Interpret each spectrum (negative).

add_spectrum(Spectrum="F1", Precursor=211.0823, Z="1-", productMz=np.array([97.0391, 110.0345, 154.0609, 167.1055, 168.0636, 183.0874, 203.1897, 211.0822]), abundance=np.array([14, 2, 3, 2, 19, 11, 1, 100]), ion=["C4H5N2O- (loss of C4H6N2O2)", "C4H4N3O- (loss of C4H7NO2)", "C6H8N3O2- (loss of C2H3NO)", "", "", "C7H11N4O2- (loss of CO)", "", "C8H11N4O3- (precursor)"])
Assignment: Ion C8H11N4O3-, likely [M-H]- of C8H12N4O3; structure open. RT 1.8 min. Collision energy 30.
Candidates for C8H12N4O3 [M-H]-, with the chance of each: CN(C=O)c1c(N)n(C)c(=O)n(C)c1=O (0.30); 8-hydroxy-1,3,7-trimethyl-8,9-dihydropurine-2,6-dione, CN1c2c(n(C)c(=O)n(C)c2=O)NC1O (0.04); none of these (0.66)

add_spectrum(Spectrum="F2", Precursor=197.0665, Z="1-", productMz=np.array([61.9868, 72.0438, 85.0393, 98.0342, 127.0496, 134.8637, 140.0448, 154.0607, 197.0667]), abundance=np.array([2, 42, 7, 15, 100, 73, 43, 35, 31]), ion=["", "C3H6NO- (loss of C4H3N3O2)", "C3H5N2O- (loss of C4H4N2O2)", "C3H4N3O- (loss of C4H5NO2)", "C5H7N2O2- (loss of C2H2N2O)", "", "C5H6N3O2- (loss of C2H3NO)", "C6H8N3O2- (loss of HNCO)", "C7H9N4O3- (precursor)"])
Assignment: Composition C7H9N4O3-; not identified further. Class: Organonitrogen compounds. RT 2.3 min. Collision energy 30.

add_spectrum(Spectrum="F3", Precursor=131.0333, Z="1-", productMz=np.array([69.0330, 87.0435, 113.0225, 131.0331]), abundance=np.array([11, 100, 8, 14]), ion=["C4H5O- (loss of CH2O3)", "C4H7O2- (loss of CO2)", "C5H5O3- (loss of H2O)", "C5H7O4- (precursor)"])
Assignment: Composition C5H7O4-; not identified further. RT 2.9 min. Collision energy 30.

add_spectrum(Spectrum="F4", Precursor=287.0874, Z="1-", productMz=np.array([98.8955, 125.0339, 151.0498, 216.9184, 241.0820, 253.0311]), abundance=np.array([3, 5, 4, 3, 100, 3]), ion=["", "C5H5N2O2- (loss of C6H10O5)", "C7H7N2O2- (loss of C4H8O5)", "", "C10H13N2O5- (loss of CH2O2)", ""])
Assignment: Composition C11H15N2O7-; not identified further. Class: Pyrimidine nucleosides. RT 2.8 min. Collision energy 30.

add_spectrum(Spectrum="F5", Precursor=211.0460, Z="1-", productMz=np.array([67.0280, 85.0389, 100.0020, 113.0337, 124.0497, 126.0290, 128.1089, 140.0448, 183.0507, 211.0457]), abundance=np.array([4, 17, 4, 16, 19, 23, 4, 38, 100, 16]), ion=["", "C3H5N2O- (loss of C4H2N2O3)", "", "C4H5N2O2- (loss of C3H2N2O2)", "C5H6N3O- (loss of C2HNO3)", "C4H4N3O2- (loss of C3H3NO2)", "", "C5H6N3O2- (loss of C2HNO2)", "C6H7N4O3- (loss of CO)", "C7H7N4O4- (precursor)"])
Assignment: Ion C7H7N4O4-, likely [M-H]- of C7H8N4O4; structure open. RT 2.4 min. Collision energy 30.

add_spectrum(Spectrum="F6", Precursor=186.1120, Z="1-", productMz=np.array([97.0642, 125.0954, 142.1220, 168.1013, 186.1119]), abundance=np.array([6, 88, 6, 3, 100]), ion=["C6H9O- (loss of C3H7NO2)", "C8H13O- (loss of CH3NO2)", "C8H16NO- (loss of CO2)", "", "C9H16NO3- (precursor)"])
Assignment: Composition C9H16NO3-; not identified further. Class: Fatty Acyls. RT 1.5 min. Collision energy 30.

add_spectrum(Spectrum="F7", Precursor=214.1433, Z="1-", productMz=np.array([66.9645, 148.1111, 153.1268, 170.1540, 177.9025, 196.1328, 197.1168, 214.1434]), abundance=np.array([1, 1, 28, 2, 3, 5, 26, 100]), ion=["", "", "C10H17O- (loss of CH3NO2)", "C10H20NO- (loss of CO2)", "", "C11H18NO2- (loss of H2O)", "C11H17O3- (loss of NH3)", "C11H20NO3- (precursor)"])
Assignment: Ion C11H20NO3-, likely [M-H]- of C11H21NO3; structure open. Class: Fatty Acyls. RT 1.5 min. Collision energy 30.
Candidates for C11H21NO3 [M-H]-, with the chance of each: 11-amino-11-oxoundecanoic acid, NC(=O)CCCCCCCCCC(=O)O (in silico) (0.15); none of these (0.85)

add_spectrum(Spectrum="F8", Precursor=242.0115, Z="1-", productMz=np.array([79.9557, 80.9635, 160.0386, 162.0543, 242.0115]), abundance=np.array([21, 6, 2, 85, 100]), ion=["", "HO3S- (loss of C9H7NO2)", "", "C9H8NO2- (loss of SO3)", "C9H8NO5S- (precursor)"])
Assignment: Ion C9H8NO5S-, likely [M-H]- of C9H9NO5S; structure open. Class: Organic sulfuric acids and derivatives. RT 1.5 min. Collision energy 30.

add_spectrum(Spectrum="F9", Precursor=145.0490, Z="1-", productMz=np.array([51.9899, 83.0435, 83.0487, 101.0592, 115.9194, 145.0490]), abundance=np.array([11, 17, 83, 100, 81, 17]), ion=["", "", "C5H7O- (loss of CH2O3)", "C5H9O2- (loss of CO2)", "", "C6H9O4- (precursor)"])
Assignment: Composition C6H9O4-; not identified further. Class: Fatty Acyls. RT 2.2 min. Collision energy 30.

add_spectrum(Spectrum="F10", Precursor=209.0667, Z="1-", productMz=np.array([77.0599, 94.0523, 124.0495, 137.0210, 194.0431, 209.0666]), abundance=np.array([1, 1, 1, 1, 24, 100]), ion=["", "", "C5H6N3O- (loss of C3H3NO2)", "", "", "C8H9N4O3- (precursor)"])
Assignment: Composition C8H9N4O3-; not identified further. Class: Imidazopyrimidines. RT 2.0 min. Collision energy 30.

add_spectrum(Spectrum="F11", Precursor=311.1675, Z="1-", productMz=np.array([116.1412, 131.8956, 160.2108, 183.0110, 184.0188, 202.1243, 274.8804, 311.1674]), abundance=np.array([1, 1, 1, 4, 1, 1, 1, 100]), ion=["", "", "", "C8H7O3S- (loss of C9H20)", "", "", "", "C17H27O3S- (precursor)"])
Assignment: Ion C17H27O3S-, likely [M-H]- of C17H28O3S; structure open. Class: Benzene and substituted derivatives. RT 3.0 min. Collision energy 30.
Candidates for C17H28O3S [M-H]-, with the chance of each: 4-undecan-2-ylbenzenesulfonic acid, CCCCCCCCCC(C)c1ccc(S(=O)(=O)O)cc1 (0.08); 4-undecan-3-ylbenzenesulfonic acid, CCCCCCCCC(CC)c1ccc(S(=O)(=O)O)cc1 (0.06); none of these (0.86)

add_spectrum(Spectrum="F12", Precursor=260.0223, Z="1-", productMz=np.array([79.9557, 165.0415, 180.0650, 200.0951, 260.0223]), abundance=np.array([13, 41, 100, 3, 55]), ion=["", "", "C9H10NO3- (loss of SO3)", "", "C9H10NO6S- (precursor)"])
Assignment: Ion C9H10NO6S-, likely [M-H]- of C9H11NO6S; structure open. RT 1.9 min. Collision energy 30.
Candidates for C9H11NO6S [M-H]-, with the chance of each: (4-acetamido-2-methoxyphenyl) hydrogen sulfate, COc1cc(NC(C)=O)ccc1OS(=O)(=O)O (0.33); none of these (0.67)

add_spectrum(Spectrum="F13", Precursor=165.0177, Z="1-", productMz=np.array([121.0277, 122.0231, 165.0178]), abundance=np.array([100, 3, 11]), ion=["C7H5O2- (loss of CO2)", "", "C8H5O4- (precursor)"])
Assignment: Ion C8H5O4-, likely [M-H]- of C8H6O4; structure open. RT 1.8 min. Collision energy 30.

add_spectrum(Spectrum="F14", Precursor=260.0221, Z="1-", productMz=np.array([79.9557, 165.0415, 180.0649, 260.0222]), abundance=np.array([12, 41, 100, 51]), ion=["", "", "C9H10NO3- (loss of SO3)", "C9H10NO6S- (precursor)"])
Assignment: Ion C9H10NO6S-, likely [M-H]- of C9H11NO6S; structure open. RT 1.5 min. Collision energy 30.
Candidates for C9H11NO6S [M-H]-, with the chance of each: (4-acetamido-2-methoxyphenyl) hydrogen sulfate, COc1cc(NC(C)=O)ccc1OS(=O)(=O)O (0.33); none of these (0.67)

add_spectrum(Spectrum="F15", Precursor=483.0130, Z="1-", productMz=np.array([150.0542, 230.0116]), abundance=np.array([43, 100]), ion=["C8H8NO2-", ""])
Assignment: Composition C16H16N2NaO10S2-; not identified further. This ion alone may not settle the call. RT 1.7 min. Collision energy 30.

add_spectrum(Spectrum="F16", Precursor=254.0998, Z="1-", productMz=np.array([71.8815, 71.8973, 74.9435, 75.0047, 85.0483, 125.0955, 186.1118, 208.0944, 217.8494]), abundance=np.array([4, 3, 3, 3, 3, 17, 100, 38, 6]), ion=["", "", "", "", "", "C8H13O- (loss of C2H4NNaO4)", "C9H16NO3- (loss of CHNaO2)", "C9H15NNaO3- (loss of CH2O2)", ""])
Assignment: Composition C10H17NNaO5-; not identified further. This ion alone may not settle the call. RT 1.5 min. Collision energy 30.

add_spectrum(Spectrum="F17", Precursor=225.0615, Z="1-", productMz=np.array([72.0438, 98.0341, 127.0495, 140.0448, 154.0605, 183.0509, 197.0664, 225.0615]), abundance=np.array([9, 3, 38, 18, 33, 2, 100, 14]), ion=["C3H6NO- (loss of C5H3N3O3)", "", "C5H7N2O2- (loss of C3H2N2O2)", "C5H6N3O2- (loss of C3H3NO2)", "C6H8N3O2- (loss of C2HNO2)", "", "C7H9N4O3- (loss of CO)", "C8H9N4O4- (precursor)"])
Assignment: Composition C8H9N4O4-; not identified further. Class: Organonitrogen compounds. RT 2.3 min. Collision energy 30.

add_spectrum(Spectrum="F18", Precursor=227.9959, Z="1-", productMz=np.array([79.9557, 80.9635, 146.0230, 148.0387, 227.9959]), abundance=np.array([23, 8, 4, 92, 100]), ion=["", "HO3S- (loss of C8H5NO2)", "", "C8H6NO2- (loss of SO3)", "C8H6NO5S- (precursor)"])
Assignment: Ion C8H6NO5S-, likely [M-H]- of C8H7NO5S; structure open. RT 2.1 min. Collision energy 30.
Candidates for C8H7NO5S [M-H]-, with the chance of each: (2-oxo-1,3-dihydroindol-5-yl) hydrogen sulfate, O=C1Cc2cc(OS(=O)(=O)O)ccc2N1 (0.24); (5-hydroxy-1H-indol-6-yl) hydrogen sulfate, O=S(=O)(O)Oc1cc2[nH]ccc2cc1O (0.06); 5,6-dihydroxyindole-1-sulfonic acid, O=S(=O)(O)n1ccc2cc(O)c(O)cc21 (0.05); none of these (0.65)

add_spectrum(Spectrum="F19", Precursor=263.0221, Z="1-", productMz=np.array([79.9556, 121.8760, 146.8443, 150.0306, 165.0541, 183.0650, 203.0009, 255.9599, 263.0221]), abundance=np.array([15, 3, 3, 53, 98, 11, 12, 3, 100]), ion=["", "", "", "", "C9H9O3- (loss of H2O4S)", "C9H11O4- (loss of SO3)", "C7H7O5S- (loss of C2H4O2)", "", "C9H11O7S- (precursor)"])
Assignment: Composition C9H11O7S-; not identified further. RT 2.9 min. Collision energy 30.

add_spectrum(Spectrum="F20", Precursor=273.0064, Z="1-", productMz=np.array([79.9558, 96.9583, 134.0357, 149.0590, 178.0252, 193.0491, 273.0066]), abundance=np.array([2, 6, 9, 11, 17, 100, 13]), ion=["", "HO4S- (loss of C10H8O3)", "", "C9H9O2- (loss of CO5S)", "", "C10H9O4- (loss of SO3)", "C10H9O7S- (precursor)"])
Assignment: Ion C10H9O7S-, likely [M-H]- of C10H10O7S; structure open. Class: Cinnamic acids and derivatives. RT 1.9 min. Collision energy 30.
Candidates for C10H10O7S [M-H]-, with the chance of each: ferulic acid 4-sulfate, COc1cc(C=CC(=O)O)ccc1OS(=O)(=O)O (0.48); Isoferulic acid 3-sulfate, COc1ccc(C=CC(=O)O)cc1OS(=O)(=O)O (0.09); none of these (0.43)

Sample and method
Source: Homo sapiens
Acquired on: Thermo Q Exactive Plus Orbitrap
Method: HILIC, negative mode
Time: time point 20
Material: jejunum lumen supernatant
Run details: factor: Time point 20
Dataset: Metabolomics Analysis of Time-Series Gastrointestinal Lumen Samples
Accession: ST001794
